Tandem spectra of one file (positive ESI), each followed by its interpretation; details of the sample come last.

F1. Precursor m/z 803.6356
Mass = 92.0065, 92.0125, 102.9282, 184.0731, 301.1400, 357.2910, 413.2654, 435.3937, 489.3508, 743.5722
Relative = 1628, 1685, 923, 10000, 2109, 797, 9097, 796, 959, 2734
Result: Unknown. Eluted at 21.3 min. Collision energy 30.

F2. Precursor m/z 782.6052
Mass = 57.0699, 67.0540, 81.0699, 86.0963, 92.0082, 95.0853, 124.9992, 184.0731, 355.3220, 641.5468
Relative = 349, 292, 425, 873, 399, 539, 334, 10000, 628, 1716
assignment = -, -, C6H9+, C5H12N+, -, C7H11+, -, C5H15NO4P+, -, C42H73O4+
Result: Composition C45H85NO7P+; not identified further. Likely class: Glycerophospholipids. Confidence 0.93. Eluted at 20.5 min. Collision energy 30.

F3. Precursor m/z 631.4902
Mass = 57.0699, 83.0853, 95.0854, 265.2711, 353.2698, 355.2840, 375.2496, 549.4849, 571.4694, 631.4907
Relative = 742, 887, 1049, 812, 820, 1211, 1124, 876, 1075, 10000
assignment = C4H9+, C6H11+, C7H11+, -, -, C21H39O4+, C21H36NaO4+, -, C35H64NaO4+, C37H68NaO6+ (precursor)
Result: C37H68NaO6+; most likely C37H68O6 as [M+Na]+. No structure assigned. Likely class: Glycerolipids. Confidence 0.95. Eluted at 21.3 min. Collision energy 30.

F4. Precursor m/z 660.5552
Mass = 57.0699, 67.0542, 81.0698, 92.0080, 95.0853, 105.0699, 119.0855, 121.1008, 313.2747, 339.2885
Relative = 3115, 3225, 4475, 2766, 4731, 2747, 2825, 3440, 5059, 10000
assignment = C4H9+, C5H7+, C6H9+, -, C7H11+, C8H9+, C9H11+, C9H13+, C22H35N+•, C21H39O3+
Result: Composition C41H74NO5+; not identified further. Likely class: Glycerolipids. Confidence 1.00. Eluted at 20.8 min. Collision energy 30.

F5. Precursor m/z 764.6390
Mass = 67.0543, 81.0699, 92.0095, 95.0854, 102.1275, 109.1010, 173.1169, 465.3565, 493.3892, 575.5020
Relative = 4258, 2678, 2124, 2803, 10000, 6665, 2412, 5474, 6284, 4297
assignment = C5H7+, C6H9+, -, C7H11+, -, C8H13+, C9H17O3+, C28H49O5+, C30H53O5+, C37H67O4+
Result: Composition C46H86NO7+; not identified further. Likely class: Glycerolipids. Confidence 0.94. Eluted at 21.4 min. Collision energy 30.

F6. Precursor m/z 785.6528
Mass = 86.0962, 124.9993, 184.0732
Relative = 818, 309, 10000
assignment = C5H12N+, -, C5H15NO4P+
Result: [M+H]+ of SM 40:2;O2, C45H89N2O6P (rule-based lipid annotation). Eluted at 21.0 min. Collision energy 30.

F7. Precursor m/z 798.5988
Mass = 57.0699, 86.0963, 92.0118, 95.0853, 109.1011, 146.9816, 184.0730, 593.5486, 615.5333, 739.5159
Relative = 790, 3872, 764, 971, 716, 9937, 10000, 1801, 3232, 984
assignment = C4H9+, C5H12N+, -, C7H11+, C8H13+, C2H5NaO4P+, -, C38H73O4+, C40H71O4+, -
Result: Composition C43H86NNaO8P+; not identified further. Likely class: Glycerophospholipids. This ion alone may not settle the call. Confidence 0.98. Eluted at 20.9 min. Collision energy 30.

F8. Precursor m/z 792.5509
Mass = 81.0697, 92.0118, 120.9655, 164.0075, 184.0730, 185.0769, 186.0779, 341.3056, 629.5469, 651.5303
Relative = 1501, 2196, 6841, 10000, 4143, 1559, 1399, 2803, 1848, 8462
assignment = C6H9+, -, -, C2H8NNaO4P+, -, -, -, -, -, C41H72NaO4+
Result: Composition C43H80NNaO8P+; not identified further. Likely class: Glycerophospholipids. Confidence 0.91. Eluted at 20.9 min. Collision energy 30.

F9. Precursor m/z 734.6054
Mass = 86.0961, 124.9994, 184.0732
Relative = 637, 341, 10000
assignment = C5H12N+, -, C5H15NO4P+
Result: [M+H]+ of PC O-33:0, C41H84NO7P (rule-based lipid annotation). Eluted at 20.8 min. Collision energy 30.

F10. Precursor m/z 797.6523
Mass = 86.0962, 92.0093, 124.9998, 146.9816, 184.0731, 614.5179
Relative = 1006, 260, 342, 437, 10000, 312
assignment = C5H12N+, -, -, -, C5H15NO4P+, -
Result: [M+H]+ of SM 41:3;O2, C46H89N2O6P. Confidence 0.97. Eluted at 20.6 min. Collision energy 30.

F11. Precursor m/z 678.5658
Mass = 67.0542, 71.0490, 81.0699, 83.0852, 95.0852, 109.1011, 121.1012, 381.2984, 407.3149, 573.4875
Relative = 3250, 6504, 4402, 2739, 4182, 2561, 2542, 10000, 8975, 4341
assignment = C5H7+, C4H7O+, C6H9+, C6H11+, C7H11+, C8H13+, C9H13+, C23H41O4+, C25H43O4+, C37H65O4+
Result: C41H76NO6+; most likely C41H72O6 as [M+NH4]+. No structure assigned. Likely class: Glycerolipids. Confidence 0.96. Eluted at 21.4 min. Collision energy 30.

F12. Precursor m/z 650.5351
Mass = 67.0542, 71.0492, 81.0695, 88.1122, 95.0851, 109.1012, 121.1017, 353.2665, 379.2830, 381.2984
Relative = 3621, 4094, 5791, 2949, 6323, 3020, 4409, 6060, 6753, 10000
assignment = C5H7+, C4H7O+, C6H9+, -, C7H11+, C8H13+, C9H13+, C21H37O4+, C23H39O4+, C23H41O4+
Result: Composition C39H72NO6+; not identified further. Likely class: Glycerolipids. Confidence 0.96. Eluted at 20.7 min. Collision energy 30.

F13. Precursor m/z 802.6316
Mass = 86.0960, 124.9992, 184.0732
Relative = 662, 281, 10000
assignment = C5H12N+, -, C5H15NO4P+
Result: [M+H]+ of PC 37:1, C45H88NO8P. Confidence 1.00. Eluted at 21.0 min. Collision energy 30.

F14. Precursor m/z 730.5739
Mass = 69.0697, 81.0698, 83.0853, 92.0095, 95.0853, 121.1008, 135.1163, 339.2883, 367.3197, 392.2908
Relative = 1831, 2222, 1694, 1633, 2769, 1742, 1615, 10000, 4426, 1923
assignment = C5H9+, C6H9+, C6H11+, -, C7H11+, C9H13+, C10H15+, C21H39O3+, C23H43O3+, C20H43NO4P+
Result: Composition C41H81NO7P+; not identified further. Likely class: Glycerophospholipids. Confidence 1.00. Eluted at 21.5 min. Collision energy 30.

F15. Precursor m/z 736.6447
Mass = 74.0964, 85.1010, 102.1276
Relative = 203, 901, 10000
assignment = -, C6H13+, -
Result: Best ion formula, uncertain: C45H86NO6+. Confidence 0.65. Eluted at 21.2 min. Collision energy 30.

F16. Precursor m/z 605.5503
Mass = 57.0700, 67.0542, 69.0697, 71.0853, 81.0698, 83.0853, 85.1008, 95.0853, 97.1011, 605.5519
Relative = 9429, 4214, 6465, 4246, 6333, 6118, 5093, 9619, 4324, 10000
assignment = C4H9+, C5H7+, C5H9+, C5H11+, C6H9+, C6H11+, C6H13+, C7H11+, C7H13+, C39H73O4+ (precursor)
Result: C39H73O4+; most likely C39H74O5 as [M+H-H2O]+. No structure assigned. Likely class: Glycerolipids. Confidence 0.91. Eluted at 21.0 min. Collision energy 30.

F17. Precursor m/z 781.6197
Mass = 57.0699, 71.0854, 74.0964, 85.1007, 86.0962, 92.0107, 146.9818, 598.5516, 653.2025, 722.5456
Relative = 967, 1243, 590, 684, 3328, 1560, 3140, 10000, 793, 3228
assignment = C4H9+, C5H11+, C4H12N+, C6H13+, C5H12N+, C3H3NNaO+, C2H5NaO4P+, C38H73NNaO2+, -, C40H78NNaO6P+
Result: C43H87N2NaO6P+; most likely C43H87N2O6P as [M+Na]+. No structure assigned. Likely class: Sphingolipids. Confidence 0.94. Eluted at 20.9 min. Collision energy 30.

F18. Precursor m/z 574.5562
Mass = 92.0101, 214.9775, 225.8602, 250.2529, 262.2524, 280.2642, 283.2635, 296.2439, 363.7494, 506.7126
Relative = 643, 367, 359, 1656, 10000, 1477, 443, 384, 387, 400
assignment = -, -, -, C17H32N+, C18H32N+, -, -, -, -, -
Result: C38H72NO2+; most likely C38H73NO3 as [M+H-H2O]+. No structure assigned. Likely class: Fatty Acyls. Confidence 0.96. Eluted at 21.2 min. Collision energy 30.

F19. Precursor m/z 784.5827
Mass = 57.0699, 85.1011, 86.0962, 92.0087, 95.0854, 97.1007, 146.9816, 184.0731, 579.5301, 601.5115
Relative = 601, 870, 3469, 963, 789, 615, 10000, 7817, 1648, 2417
assignment = -, C6H13+, C5H12N+, -, C7H11+, C7H13+, C2H5NaO4P+, -, C35H72NaO4+, -
Result: Level 3: C42H84NO8P | [M+Na]+ | PC 34:0 or isomer. Only the total of carbons and double bonds is known. Compound class: phosphatidylcholine. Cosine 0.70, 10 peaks. Eluted at 20.6 min. Collision energy 30.

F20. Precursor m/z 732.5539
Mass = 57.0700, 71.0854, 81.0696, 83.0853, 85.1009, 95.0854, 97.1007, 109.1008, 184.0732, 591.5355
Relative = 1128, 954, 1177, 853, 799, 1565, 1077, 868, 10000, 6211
assignment = C4H9+, C5H11+, C6H9+, C6H11+, C6H13+, C7H11+, C7H13+, C8H13+, C5H15NO4P+, -
Result: Composition C40H79NO8P+; not identified further. Likely class: Glycerophospholipids. Confidence 1.00. Eluted at 20.6 min. Collision energy 30.

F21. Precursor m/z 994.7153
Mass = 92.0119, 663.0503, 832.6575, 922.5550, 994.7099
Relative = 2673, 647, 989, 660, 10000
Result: [M+Na]+ of Hex2Cer 42:2;O2, C54H101NO13. This ion alone may not settle the call. Confidence 0.92. Eluted at 21.4 min. Collision energy 30.

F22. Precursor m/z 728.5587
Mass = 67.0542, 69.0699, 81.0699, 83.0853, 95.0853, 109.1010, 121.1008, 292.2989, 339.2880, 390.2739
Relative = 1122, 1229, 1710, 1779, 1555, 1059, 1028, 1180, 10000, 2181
assignment = C5H7+, C5H9+, C6H9+, C6H11+, C7H11+, C8H13+, C9H13+, C20H38N+, C21H39O3+, -
Result: Composition C41H79NO7P+; not identified further. Likely class: Glycerophospholipids. Confidence 1.00. Eluted at 20.7 min. Collision energy 30.

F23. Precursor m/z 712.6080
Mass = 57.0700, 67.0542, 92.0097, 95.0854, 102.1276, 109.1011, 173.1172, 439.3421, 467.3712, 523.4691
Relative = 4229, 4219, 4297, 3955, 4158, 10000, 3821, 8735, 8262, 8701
assignment = C4H9+, C5H7+, -, C7H11+, -, C8H13+, C9H17O3+, C26H47O5+, C28H51O5+, C33H63O4+
Result: Composition C42H82NO7+; not identified further. Likely class: Glycerolipids. Confidence 0.92. Eluted at 21.3 min. Collision energy 30.

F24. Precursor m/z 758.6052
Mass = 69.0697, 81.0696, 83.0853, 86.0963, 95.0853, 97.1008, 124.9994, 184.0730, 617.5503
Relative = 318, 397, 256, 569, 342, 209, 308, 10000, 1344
assignment = -, -, -, C5H12N+, -, -, -, C5H15NO4P+, C40H73O4+
Result: Composition C43H85NO7P+; not identified further. Likely class: Glycerophospholipids. Confidence 0.99. Eluted at 20.6 min. Collision energy 30.

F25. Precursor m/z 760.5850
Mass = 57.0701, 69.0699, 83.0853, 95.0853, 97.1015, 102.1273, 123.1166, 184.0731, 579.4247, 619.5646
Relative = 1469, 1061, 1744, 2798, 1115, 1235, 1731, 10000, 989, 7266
assignment = C4H9+, C5H9+, C6H11+, C7H11+, C7H13+, C6H16N+, C9H15+, C5H15NO4P+, -, C40H75O4+
Result: Composition C42H83NO8P+; not identified further. Likely class: Glycerophospholipids. Confidence 0.99. Eluted at 21.2 min. Collision energy 30.

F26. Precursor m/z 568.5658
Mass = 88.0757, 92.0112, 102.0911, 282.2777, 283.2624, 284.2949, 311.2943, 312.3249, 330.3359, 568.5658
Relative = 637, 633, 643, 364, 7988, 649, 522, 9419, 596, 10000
assignment = -, -, -, -, C18H35O2+, C18H38NO+, C20H39O2+, C20H42NO+, C20H44NO2+, C36H74NO3+ (precursor)
Result: Composition C36H74NO3+; not identified further. Likely class: Fatty Acyls. Confidence 1.00. Eluted at 20.6 min. Collision energy 30.

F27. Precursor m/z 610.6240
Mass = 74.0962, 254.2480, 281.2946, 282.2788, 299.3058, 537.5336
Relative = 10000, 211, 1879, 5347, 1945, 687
assignment = C4H12N+, -, C18H37N2+, C18H36NO+, C18H39N2O+, C34H69N2O2+
Result: Level 4: C38H79N3O2 | [M+H]+. Eluted at 20.6 min. Collision energy 30.

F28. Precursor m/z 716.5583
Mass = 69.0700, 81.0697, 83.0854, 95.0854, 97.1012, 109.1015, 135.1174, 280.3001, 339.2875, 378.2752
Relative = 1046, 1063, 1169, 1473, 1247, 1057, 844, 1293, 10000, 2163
assignment = C5H9+, C6H9+, C6H11+, C7H11+, C7H13+, C8H13+, C10H15+, C19H38N+, C21H39O3+, C19H41NO4P+
Result: Composition C40H79NO7P+; not identified further. Likely class: Glycerophospholipids. Confidence 1.00. Eluted at 21.0 min. Collision energy 30.

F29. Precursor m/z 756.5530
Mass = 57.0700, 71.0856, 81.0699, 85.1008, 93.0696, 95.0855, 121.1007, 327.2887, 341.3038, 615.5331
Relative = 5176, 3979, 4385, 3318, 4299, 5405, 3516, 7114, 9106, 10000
assignment = C4H9+, C5H11+, C6H9+, C6H13+, C7H9+, C7H11+, C9H13+, C20H39O3+, C21H41O3+, C40H71O4+
Result: Lipid: PE 37:3 (C42H78NO8P, [M+H]+). Sum composition; the individual chains are not resolved. Eluted at 20.5 min. Collision energy 30.

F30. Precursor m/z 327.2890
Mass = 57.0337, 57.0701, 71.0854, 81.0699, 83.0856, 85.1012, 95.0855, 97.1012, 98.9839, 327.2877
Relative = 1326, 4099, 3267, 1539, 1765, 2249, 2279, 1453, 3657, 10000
assignment = C3H5O+, C4H9+, C5H11+, C6H9+, C6H11+, C6H13+, C7H11+, C7H13+, -, C20H39O3+ (precursor)
Result: Composition C20H39O3+; not identified further. Likely class: Glycerolipids. Confidence 1.00. Eluted at 21.1 min. Collision energy 30.

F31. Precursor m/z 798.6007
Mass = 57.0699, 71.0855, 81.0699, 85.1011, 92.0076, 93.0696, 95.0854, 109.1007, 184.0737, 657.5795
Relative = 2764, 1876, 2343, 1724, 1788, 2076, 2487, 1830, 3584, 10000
assignment = C4H9+, C5H11+, C6H9+, C6H13+, -, C7H9+, C7H11+, C8H13+, C5H15NO4P+, C43H77O4+
Result: Composition C45H85NO8P+; not identified further. Likely class: Glycerophospholipids. Confidence 1.00. Eluted at 21.3 min. Collision energy 30.

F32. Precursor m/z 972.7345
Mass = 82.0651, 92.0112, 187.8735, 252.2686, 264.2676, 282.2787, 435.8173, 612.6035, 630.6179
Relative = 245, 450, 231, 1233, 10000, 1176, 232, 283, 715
assignment = -, -, -, C17H34N+, C18H34N+, C18H36NO+, -, -, C42H80NO2+
Result: C54H102NO13+; most likely C54H101NO13 as [M+H]+. No structure assigned. Likely class: Sphingolipids. Confidence 0.96. Eluted at 21.4 min. Collision energy 30.

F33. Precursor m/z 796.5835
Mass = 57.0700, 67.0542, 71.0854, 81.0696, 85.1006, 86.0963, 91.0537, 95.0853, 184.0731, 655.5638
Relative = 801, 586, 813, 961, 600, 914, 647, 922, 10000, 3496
assignment = C4H9+, C5H7+, C5H11+, C6H9+, C6H13+, C5H12N+, C7H7+, C7H11+, C5H15NO4P+, C43H75O4+
Result: Composition C45H83NO8P+; not identified further. Likely class: Glycerophospholipids. Confidence 0.99. Eluted at 20.8 min. Collision energy 30.

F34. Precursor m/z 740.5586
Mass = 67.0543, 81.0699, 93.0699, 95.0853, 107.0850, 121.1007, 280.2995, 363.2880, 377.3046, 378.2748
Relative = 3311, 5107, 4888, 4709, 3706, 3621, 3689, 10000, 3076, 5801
assignment = C5H7+, C6H9+, C7H9+, C7H11+, C8H11+, C9H13+, C19H38N+, C23H39O3+, C24H41O3+, C19H41NO4P+
Result: Composition C42H79NO7P+; not identified further. Likely class: Glycerophospholipids. Confidence 0.93. Eluted at 20.7 min. Collision energy 30.

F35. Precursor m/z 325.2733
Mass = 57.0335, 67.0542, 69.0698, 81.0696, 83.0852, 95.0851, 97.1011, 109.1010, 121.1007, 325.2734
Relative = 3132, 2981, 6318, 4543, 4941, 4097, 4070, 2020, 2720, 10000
assignment = C3H5O+, C5H7+, C5H9+, C6H9+, C6H11+, C7H11+, C7H13+, C8H13+, C9H13+, C20H37O3+ (precursor)
Result: Composition C20H37O3+; not identified further. Likely class: Glycerolipids. Confidence 1.00. Eluted at 21.2 min. Collision energy 30.

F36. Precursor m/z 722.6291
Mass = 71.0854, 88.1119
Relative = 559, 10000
assignment = C5H11+, -
Result: The ion is best explained as C44H84NO6+. Eluted at 21.2 min. Collision energy 30.

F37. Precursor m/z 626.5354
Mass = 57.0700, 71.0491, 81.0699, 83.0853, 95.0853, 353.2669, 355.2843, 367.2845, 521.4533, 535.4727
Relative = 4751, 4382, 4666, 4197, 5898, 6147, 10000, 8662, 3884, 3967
assignment = C4H9+, C4H7O+, C6H9+, C6H11+, C7H11+, C21H37O4+, C21H39O4+, C22H39O4+, C33H61O4+, C37H61NO+•
Result: Composition C37H72NO6+; not identified further. Likely class: Glycerolipids. Confidence 0.98. Eluted at 21.3 min. Collision energy 30.

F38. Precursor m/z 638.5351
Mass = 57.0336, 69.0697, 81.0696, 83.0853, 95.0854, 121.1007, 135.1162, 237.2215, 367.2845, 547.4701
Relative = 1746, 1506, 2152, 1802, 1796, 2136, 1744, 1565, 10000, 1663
assignment = C3H5O+, C5H9+, C6H9+, C6H11+, C7H11+, C9H13+, C10H15+, C16H29O+, C22H39O4+, C35H63O4+
Result: Composition C38H72NO6+; not identified further. Likely class: Glycerolipids. Confidence 0.93. Eluted at 20.9 min. Collision energy 30.

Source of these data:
Sample origin: Mus musculus
Instrument: Thermo Q Exactive Orbitrap
Preparation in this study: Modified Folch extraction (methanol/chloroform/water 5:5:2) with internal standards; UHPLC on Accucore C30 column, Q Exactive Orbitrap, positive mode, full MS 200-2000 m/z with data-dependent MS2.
This injection: treatment: branched-chain fatty acid mix (iso-FA 16:0, iso-FA 17:0, anteiso-FA 17:0); time: 96 h; material: differentiated adipocytes (cultured cells); genotype: wild type; dose: 100 uM; strain: 3T3-L1
Project: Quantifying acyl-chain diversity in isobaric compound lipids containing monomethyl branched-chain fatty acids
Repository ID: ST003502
